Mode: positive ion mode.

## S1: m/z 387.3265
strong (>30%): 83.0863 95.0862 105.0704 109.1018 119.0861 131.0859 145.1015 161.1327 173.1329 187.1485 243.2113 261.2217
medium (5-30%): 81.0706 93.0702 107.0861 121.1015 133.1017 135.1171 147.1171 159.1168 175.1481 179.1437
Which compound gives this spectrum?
Ion formula probably C26H43O2+. RT 7.8 min.
Peak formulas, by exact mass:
- m/z 81.0706 C6H9+
- m/z 83.0863 C6H11+
- m/z 93.0702 C7H9+
- m/z 95.0862 C7H11+
- m/z 105.0704 C8H9+
- m/z 107.0861 C8H11+
- m/z 109.1018 C8H13+
- m/z 119.0861 C9H11+
- m/z 121.1015 C9H13+
- m/z 131.0859 C10H11+
- m/z 133.1017 C10H13+
- m/z 135.1171 C10H15+
- m/z 145.1015 C11H13+
- m/z 147.1171 C11H15+
- m/z 159.1168 C12H15+
- m/z 161.1327 C12H17+
- m/z 173.1329 C13H17+
- m/z 175.1481 C13H19+
- m/z 179.1437 C12H19O+
- m/z 187.1485 C14H19+
- m/z 243.2113 C18H27+
- m/z 261.2217 C18H29O+

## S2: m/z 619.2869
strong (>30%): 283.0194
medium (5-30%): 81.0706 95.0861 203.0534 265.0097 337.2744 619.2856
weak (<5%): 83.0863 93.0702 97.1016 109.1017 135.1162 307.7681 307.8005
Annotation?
[M+Na]+ of LPI 18:2, C27H49O12P. RT 8.6 min.
Peak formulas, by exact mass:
- m/z 81.0706 C6H9+
- m/z 95.0861 C7H11+
- m/z 203.0534 C6H12NaO6+
- m/z 265.0097 C6H11NaO8P+
- m/z 283.0194 C6H13NaO9P+
- m/z 337.2744 C21H37O3+
- m/z 619.2856 C27H49NaO12P+ precursor

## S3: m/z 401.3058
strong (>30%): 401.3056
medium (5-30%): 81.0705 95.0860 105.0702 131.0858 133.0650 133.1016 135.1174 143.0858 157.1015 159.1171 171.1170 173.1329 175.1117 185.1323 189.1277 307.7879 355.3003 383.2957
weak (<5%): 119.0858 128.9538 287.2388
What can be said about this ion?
The ion is C26H41O3+. RT 8.2 min.
Peak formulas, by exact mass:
- m/z 81.0705 C6H9+
- m/z 95.0860 C7H11+
- m/z 105.0702 C8H9+
- m/z 119.0858 C9H11+
- m/z 131.0858 C10H11+
- m/z 133.0650 C9H9O+
- m/z 133.1016 C10H13+
- m/z 135.1174 C10H15+
- m/z 143.0858 C11H11+
- m/z 157.1015 C12H13+
- m/z 159.1171 C12H15+
- m/z 171.1170 C13H15+
- m/z 173.1329 C13H17+
- m/z 175.1117 C12H15O+
- m/z 189.1277 C13H17O+
- m/z 287.2388 C20H31O+
- m/z 355.3003 C25H39O+ (CH2O2 lost)
- m/z 383.2957 C26H39O2+ (H2O lost)
- m/z 401.3056 C26H41O3+ precursor

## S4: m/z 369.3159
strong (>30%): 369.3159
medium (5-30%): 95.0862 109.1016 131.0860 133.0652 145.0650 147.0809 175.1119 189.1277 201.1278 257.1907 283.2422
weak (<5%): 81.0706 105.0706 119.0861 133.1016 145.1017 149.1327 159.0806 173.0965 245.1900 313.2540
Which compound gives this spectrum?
The ion is C26H41O+. Another ion of the same compound would help confirm this. RT 8.7 min.
Peak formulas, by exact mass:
- m/z 81.0706 C6H9+
- m/z 95.0862 C7H11+
- m/z 105.0706 C8H9+
- m/z 109.1016 C8H13+
- m/z 119.0861 C9H11+
- m/z 131.0860 C10H11+
- m/z 133.0652 C9H9O+
- m/z 133.1016 C10H13+
- m/z 145.0650 C10H9O+
- m/z 145.1017 C11H13+
- m/z 147.0809 C10H11O+
- m/z 149.1327 C11H17+
- m/z 159.0806 C11H11O+
- m/z 173.0965 C12H13O+
- m/z 175.1119 C12H15O+
- m/z 189.1277 C13H17O+
- m/z 201.1278 C14H17O+
- m/z 257.1907 C18H25O+
- m/z 313.2540 C22H33O+ (C4H8 lost)
- m/z 369.3159 C26H41O+ precursor

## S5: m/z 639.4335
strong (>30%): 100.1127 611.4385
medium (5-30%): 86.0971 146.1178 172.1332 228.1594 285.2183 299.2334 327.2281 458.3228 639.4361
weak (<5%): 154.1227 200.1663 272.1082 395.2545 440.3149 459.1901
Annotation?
Likely formula C33H58N4O8 ([M+H]+, ion C33H59N4O8+). Likely class: Peptidomimetics. RT 7.8 min.
Peak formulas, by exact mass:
- m/z 86.0971 C5H12N+
- m/z 100.1127 C6H14N+
- m/z 146.1178 C7H16NO2+
- m/z 172.1332 C9H18NO2+
- m/z 285.2183 C15H29N2O3+
- m/z 299.2334 C16H31N2O3+
- m/z 327.2281 C17H31N2O4+
- m/z 440.3149 C23H42N3O5+
- m/z 458.3228 C23H44N3O6+
- m/z 611.4385 C32H59N4O7+ (CO lost)
- m/z 639.4361 C33H59N4O8+ precursor
Possible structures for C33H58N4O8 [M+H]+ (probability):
- 30% Sporidesmolide-I, CC(C)CC1N=C(O)C(C(C)C)N=C(O)C(C(C)C)OC(=O)C(CC(C)C)N(C)C(=O)C(C(C)C)N=C(O)C(C(C)C)OC1=O
- 15% CC(C)CC1NC(=O)C(C(C)C)NC(=O)CC(C)COC(=O)C(CC(C)C)N(C)C(=O)C(C(C)C)NC(=O)C(C(C)C)OC1=O
- 55% something else

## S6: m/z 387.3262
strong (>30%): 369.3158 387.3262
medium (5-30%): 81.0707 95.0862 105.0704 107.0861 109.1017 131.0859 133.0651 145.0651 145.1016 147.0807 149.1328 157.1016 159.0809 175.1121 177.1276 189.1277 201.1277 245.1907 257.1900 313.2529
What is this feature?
The ion is C26H43O2+. RT 8.6 min.
Peak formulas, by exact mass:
- m/z 81.0707 C6H9+
- m/z 95.0862 C7H11+
- m/z 105.0704 C8H9+
- m/z 107.0861 C8H11+
- m/z 109.1017 C8H13+
- m/z 131.0859 C10H11+
- m/z 133.0651 C9H9O+
- m/z 145.0651 C10H9O+
- m/z 145.1016 C11H13+
- m/z 147.0807 C10H11O+
- m/z 149.1328 C11H17+
- m/z 157.1016 C12H13+
- m/z 159.0809 C11H11O+
- m/z 175.1121 C12H15O+
- m/z 177.1276 C12H17O+
- m/z 189.1277 C13H17O+
- m/z 201.1277 C14H17O+
- m/z 245.1907 C17H25O+
- m/z 313.2529 C22H33O+ (C4H10O lost)
- m/z 369.3158 C26H41O+ (H2O lost)
- m/z 387.3262 C26H43O2+ precursor

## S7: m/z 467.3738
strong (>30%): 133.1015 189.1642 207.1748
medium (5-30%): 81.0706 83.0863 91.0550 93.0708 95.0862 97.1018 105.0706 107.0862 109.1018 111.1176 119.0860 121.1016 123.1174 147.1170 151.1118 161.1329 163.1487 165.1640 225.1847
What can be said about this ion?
Ion C28H51O5+; neutral C28H50O5, RDBE 4; structure open. RT 8.5 min.
Peak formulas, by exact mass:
- m/z 81.0706 C6H9+
- m/z 83.0863 C6H11+
- m/z 91.0550 C7H7+
- m/z 93.0708 C7H9+
- m/z 95.0862 C7H11+
- m/z 97.1018 C7H13+
- m/z 105.0706 C8H9+
- m/z 107.0862 C8H11+
- m/z 109.1018 C8H13+
- m/z 111.1176 C8H15+
- m/z 119.0860 C9H11+
- m/z 121.1016 C9H13+
- m/z 123.1174 C9H15+
- m/z 133.1015 C10H13+
- m/z 147.1170 C11H15+
- m/z 151.1118 C10H15O+
- m/z 161.1329 C12H17+
- m/z 163.1487 C12H19+
- m/z 165.1640 C12H21+
- m/z 189.1642 C14H21+
- m/z 207.1748 C14H23O+

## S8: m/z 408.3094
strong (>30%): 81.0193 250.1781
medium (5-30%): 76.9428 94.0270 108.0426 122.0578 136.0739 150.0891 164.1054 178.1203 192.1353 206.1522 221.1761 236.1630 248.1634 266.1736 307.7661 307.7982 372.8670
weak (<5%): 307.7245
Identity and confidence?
No confident match or formula. RT 9.1 min.

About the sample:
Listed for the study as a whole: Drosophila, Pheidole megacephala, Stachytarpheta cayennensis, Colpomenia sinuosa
Acquired on: Q Exactive
Run details: material: insect; method: C18 reverse phase, positive mode, Q Exactive; extract: methanol-water (4:1); latitude and longitude as deposited: 21.63 N, 158.04 W
Study: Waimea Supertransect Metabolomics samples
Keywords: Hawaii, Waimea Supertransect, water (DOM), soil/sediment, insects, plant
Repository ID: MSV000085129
